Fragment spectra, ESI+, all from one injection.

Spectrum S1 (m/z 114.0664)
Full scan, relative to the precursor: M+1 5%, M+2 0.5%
HIGH [20-100%]: m/z 114.0664 [C4H8N3O+ precursor]
MID [5-20%]: m/z 86.0717 [C3H8N3+]
LOW [0-5%]: m/z 72.0450 [C3H6NO+]
-> Ion formula C4H8N3O+; adduct and structure open. May be an in-source fragment. (p = 0.99). RT = 3.5 min CE 30.

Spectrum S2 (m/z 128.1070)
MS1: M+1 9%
HIGH [20-100%]: m/z 84.0812 [C5H10N+], 128.1070 [C7H14NO+ precursor]
MID [5-20%]: m/z 110.0966 [C7H12N+]
LOW [0-5%]: m/z 69.0703, 70.0657 [C4H8N+], 82.0656 [C5H8N+], 100.0760 [C5H10NO+], 113.0837
-> Ion formula C7H14NO+; adduct and structure open. (p = 0.99). RT = 2.8 min CE 30.

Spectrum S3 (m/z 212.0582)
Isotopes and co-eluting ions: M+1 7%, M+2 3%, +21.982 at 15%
HIGH [20-100%]: m/z 152.0376 [C4H10NO3S+]
MID [5-20%]: m/z 212.0584 [C6H14NO5S+ precursor]
LOW [0-5%]: m/z 108.0116 [C2H6NO2S+]
-> Ion C6H14NO5S+, likely [M+H]+ of C6H13NO5S; structure open. (p = 1.00). RT = 2.0 min CE 30.
Candidates for C6H13NO5S [M+H]+, with the chance of each: 3-(2-sulfoethylamino)butanoic acid, CC(CC(=O)O)NCCS(=O)(=O)O 24%; not listed 76%

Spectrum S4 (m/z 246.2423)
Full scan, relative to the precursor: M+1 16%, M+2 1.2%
HIGH [20-100%]: m/z 246.2425 [C14H32NO2+ precursor]
LOW [0-5%]: m/z 70.0656, 88.0761, 102.0916, 106.0865, 228.2320 [C14H30NO+]
-> Ion formula C14H32NO2+; adduct and structure open. Class: Fatty Acyls. (p = 1.00). RT = 2.3 min CE 30.

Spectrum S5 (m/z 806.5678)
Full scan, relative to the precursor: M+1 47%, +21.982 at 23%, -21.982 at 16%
HIGH [20-100%]: m/z 184.0733 [C5H15NO4P+]
MID [5-20%]: m/z 86.0969 [C5H12N+]
LOW [0-5%]: m/z 124.9999
-> Level 3: PC 38:6 | C46H80NO8P | [M+H]+. RT = 3.3 min CE 30.

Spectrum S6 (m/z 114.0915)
HIGH [20-100%]: m/z 86.0717, 96.0811 [C6H10N+], 114.0915 [C6H12NO+ precursor]
MID [5-20%]: m/z 69.0704 [C5H9+]
LOW [0-5%]: m/z 55.0549, 68.0501, 72.0449 [C3H6NO+], 79.0547 [C6H7+], 81.0577, 104.0823
-> Ion C6H12NO+, likely [M+H]+ of C6H11NO; structure open. (p = 0.93). RT = 4.1 min CE 30.
Candidates for C6H11NO [M+H]+, with the chance of each: 1-amino-4-methylpent-3-en-2-one, CC(C)=CC(=O)CN 44%; 1-amino-3-methylpent-3-en-2-one, CC=C(C)C(=O)CN 10%; 3-iminohexan-2-one, CCCC(=N)C(C)=O 6%; 1-(prop-2-enylamino)propan-2-one, C=CCNCC(C)=O 6%; 2-Acetylpyrrolidine, CC(=O)C1CCCN1 4%; not listed 30%

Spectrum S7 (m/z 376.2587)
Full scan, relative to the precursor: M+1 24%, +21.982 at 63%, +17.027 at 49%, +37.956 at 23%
HIGH [20-100%]: m/z 376.2591 [C21H34N3O3+ precursor]
MID [5-20%]: m/z 293.1855 [C16H25N2O3+], 302.1859 [C17H24N3O2+]
LOW [0-5%]: m/z 57.0705 [C4H9+], 209.1283 [C11H17N2O2+], 275.1753 [C16H23N2O2+], 292.2015 [C16H26N3O2+], 358.2484 [C21H32N3O2+]
-> Ion formula C21H34N3O3+; adduct and structure open. Class: Benzene and substituted derivatives. (p = 0.93). RT = 2.1 min CE 30.

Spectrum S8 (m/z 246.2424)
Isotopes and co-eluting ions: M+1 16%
HIGH [20-100%]: m/z 246.2426 [C14H32NO2+ precursor]
LOW [0-5%]: m/z 88.0762, 102.0917, 106.0865, 228.2320 [C14H30NO+]
-> Ion formula C14H32NO2+; adduct and structure open. Class: Fatty Acyls. (p = 1.00). RT = 2.8 min CE 30.

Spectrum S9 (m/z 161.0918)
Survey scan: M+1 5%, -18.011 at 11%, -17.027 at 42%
HIGH [20-100%]: m/z 84.0449 [C4H6NO+], 144.0655 [C6H10NO3+]
MID [5-20%]: m/z 116.0708 [C5H10NO2+], 161.0919 [C6H13N2O3+ precursor]
LOW [0-5%]: m/z 101.0713, 131.0895
-> Ion formula C6H13N2O3+; adduct and structure open. Class: Carboxylic acids and derivatives. (p = 1.00). RT = 2.4 min CE 30.

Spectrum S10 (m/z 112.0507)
HIGH [20-100%]: m/z 69.0453 [C3H5N2+], 112.0507 [C4H6N3O+ precursor]
MID [5-20%]: m/z 56.0501 [C3H6N+], 83.0608, 84.0686, 84.0811, 95.0243 [C4H3N2O+]
LOW [0-5%]: m/z 59.9441, 70.0657, 83.0564, 84.0641, 95.0608, 102.0402
-> Ion C4H6N3O+, likely [M+H]+ of C4H5N3O; structure open. (p = 0.96). RT = 3.5 min CE 30.
Candidates for C4H5N3O [M+H]+, with the chance of each: Cytosine, N=c1ccnc(O)[nH]1 23%; Isocytosine, Nc1nc(=O)cc[nH]1 6%; not listed 71%

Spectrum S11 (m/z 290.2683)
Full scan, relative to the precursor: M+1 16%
HIGH [20-100%]: m/z 228.2320 [C14H30NO+], 290.2686 [C16H36NO3+ precursor]
LOW [0-5%]: m/z 88.0761 [C4H10NO+], 102.0916, 242.2475, 272.2579 [C16H34NO2+]
-> Ion C16H36NO3+, likely [M+H]+ of C16H35NO3; structure open. (p = 0.81). RT = 3.5 min CE 30.
Candidates for C16H35NO3 [M+H]+, with the chance of each: N,N-bis(2-hydroxyethyl)dodecan-1-amine oxide, CCCCCCCCCCCC[N+]([O-])(CCO)CCO 23%; 2-[decyl-[2-(2-hydroxyethoxy)ethyl]amino]ethanol, CCCCCCCCCCN(CCO)CCOCCO 21%; 1-[bis(2-hydroxyethyl)amino]dodecan-2-ol, CCCCCCCCCCC(O)CN(CCO)CCO 5%; not listed 51%

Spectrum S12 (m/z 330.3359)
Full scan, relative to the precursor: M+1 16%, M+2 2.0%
HIGH [20-100%]: m/z 330.3363 [C20H44NO2+ precursor]
LOW [0-5%]: m/z 88.0762, 106.0865, 270.2422, 312.3256 [C20H42NO+]
-> Ion formula C20H44NO2+; adduct and structure open. (p = 1.00). RT = 2.8 min CE 30.

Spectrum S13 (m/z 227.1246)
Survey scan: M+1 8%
HIGH [20-100%]: m/z 114.0664 [C4H8N3O+]
-> Ion formula C8H15N6O2+; adduct and structure open. (p = 0.96). RT = 3.5 min CE 30.

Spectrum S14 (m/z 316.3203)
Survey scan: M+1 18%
HIGH [20-100%]: m/z 316.3207 [C19H42NO2+ precursor]
LOW [0-5%]: m/z 57.0706 [C4H9+], 88.0762, 102.0553, 102.0916, 106.0865, 298.3100 [C19H40NO+]
-> Ion formula C19H42NO2+; adduct and structure open. (p = 1.00). RT = 2.3 min CE 30.

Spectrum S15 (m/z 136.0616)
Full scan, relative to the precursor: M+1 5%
HIGH [20-100%]: m/z 136.0618 [C5H6N5+ precursor]
LOW [0-5%]: m/z 94.0404 [C4H4N3+], 119.0354 [C5H3N4+]
-> Ion formula C5H6N5+; adduct and structure open. (p = 1.00). RT = 2.8 min CE 30.

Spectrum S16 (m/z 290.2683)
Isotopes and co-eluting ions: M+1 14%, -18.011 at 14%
HIGH [20-100%]: m/z 228.2320 [C14H30NO+], 290.2686 [C16H36NO3+ precursor]
LOW [0-5%]: m/z 88.0761 [C4H10NO+], 102.0917 [C5H12NO+], 118.0864, 122.0811, 242.2474 [C15H32NO+], 272.2580 [C16H34NO2+]
-> Ion C16H36NO3+, likely [M+H]+ of C16H35NO3; structure open. (p = 0.81). RT = 2.9 min CE 30.
Candidates for C16H35NO3 [M+H]+, with the chance of each: N,N-bis(2-hydroxyethyl)dodecan-1-amine oxide, CCCCCCCCCCCC[N+]([O-])(CCO)CCO 23%; 2-[decyl-[2-(2-hydroxyethoxy)ethyl]amino]ethanol, CCCCCCCCCCN(CCO)CCOCCO 21%; 1-[bis(2-hydroxyethyl)amino]dodecan-2-ol, CCCCCCCCCCC(O)CN(CCO)CCO 5%; not listed 51%

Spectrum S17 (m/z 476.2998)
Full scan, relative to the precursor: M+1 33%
HIGH [20-100%]: m/z 420.2375 [C23H34NO6+]
MID [5-20%]: m/z 209.1170 [C12H17O3+]
LOW [0-5%]: m/z 74.0606, 118.0864 [C5H12NO2+], 135.0804, 173.0960, 402.2267
-> Ion formula C27H42NO6+; adduct and structure open. Class: Benzene and substituted derivatives. (p = 1.00). RT = 2.0 min CE 30.

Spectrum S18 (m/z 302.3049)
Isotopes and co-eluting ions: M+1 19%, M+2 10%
HIGH [20-100%]: m/z 302.3050 [C18H40NO2+ precursor]
LOW [0-5%]: m/z 88.0761, 106.0865, 284.2944 [C18H38NO+]
-> Ion formula C18H40NO2+; adduct and structure open. (p = 1.00). RT = 2.4 min CE 30.

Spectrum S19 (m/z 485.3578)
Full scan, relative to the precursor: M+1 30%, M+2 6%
HIGH [20-100%]: m/z 102.0917 [C5H12NO+], 302.1957 [C15H28NO5+], 485.3580 [C26H49N2O6+ precursor]
MID [5-20%]: m/z 123.1169 [C9H15+], 128.1070 [C7H14NO+], 184.1694 [C11H22NO+]
LOW [0-5%]: m/z 424.3048
-> Ion formula C26H49N2O6+; adduct and structure open. Class: Piperidines. (p = 0.99). RT = 2.1 min CE 30.

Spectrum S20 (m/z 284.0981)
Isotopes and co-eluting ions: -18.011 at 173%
HIGH [20-100%]: m/z 136.0616
MID [5-20%]: m/z 88.0760 [C4H10NO+], 89.0601 [C4H9O2+], 266.0878 [C10H12N5O4+], 284.0973 [C10H14N5O5+ precursor]
LOW [0-5%]: m/z 57.0704, 90.0634, 102.0914, 127.1114, 133.0854, 194.0667, 202.1066, 256.2632
-> Ion C10H14N5O5+, likely [M+H]+ of C10H13N5O5; structure open. (p = 0.97). RT = 2.2 min CE 30.

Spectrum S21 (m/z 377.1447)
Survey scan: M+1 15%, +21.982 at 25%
HIGH [20-100%]: m/z 243.0874, 377.1451 [C17H21N4O6+ precursor]
MID [5-20%]: m/z 69.0341 [C4H5O+], 99.0444 [C5H7O2+], 294.1889, 303.1892, 359.1342
LOW [0-5%]: m/z 57.0342 [C3H5O+], 71.0134 [C3H3O2+], 71.0497 [C4H7O+], 81.0340 [C5H5O+], 293.2048, 359.2515
-> Neutral formula C17H20N4O6 ([M+H]+); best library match Riboflavin, SMILES Cc1cc2nc3c(=O)[nH]c(=O)nc-3n(CC(O)C(O)C(O)CO)c2cc1C. Compound class: Organoheterocyclic compounds / Pteridines and derivatives. RT = 3.5 min CE 30.

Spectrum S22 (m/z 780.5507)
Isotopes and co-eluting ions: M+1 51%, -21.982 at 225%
HIGH [20-100%]: m/z 146.9816 [C2H5NaO4P+], 184.0732
MID [5-20%]: m/z 86.0969 [C5H12N+], 575.5025, 597.4843
LOW [0-5%]: m/z 124.9999, 188.0081
-> Ion formula C42H80NNaO8P+; adduct and structure open. Class: Glycerophospholipids. Another ion of the same compound would help confirm this. (p = 0.96). RT = 4.0 min CE 30.

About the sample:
Sample origin: Mus musculus
MS platform: Thermo Q Exactive HF-X Orbitrap
Sample: extract: acetonitrile/methanol/water 4/4/2; genotype: wild type; material: Liver; method: HILIC positive mode; treatment: fed (control)
Title: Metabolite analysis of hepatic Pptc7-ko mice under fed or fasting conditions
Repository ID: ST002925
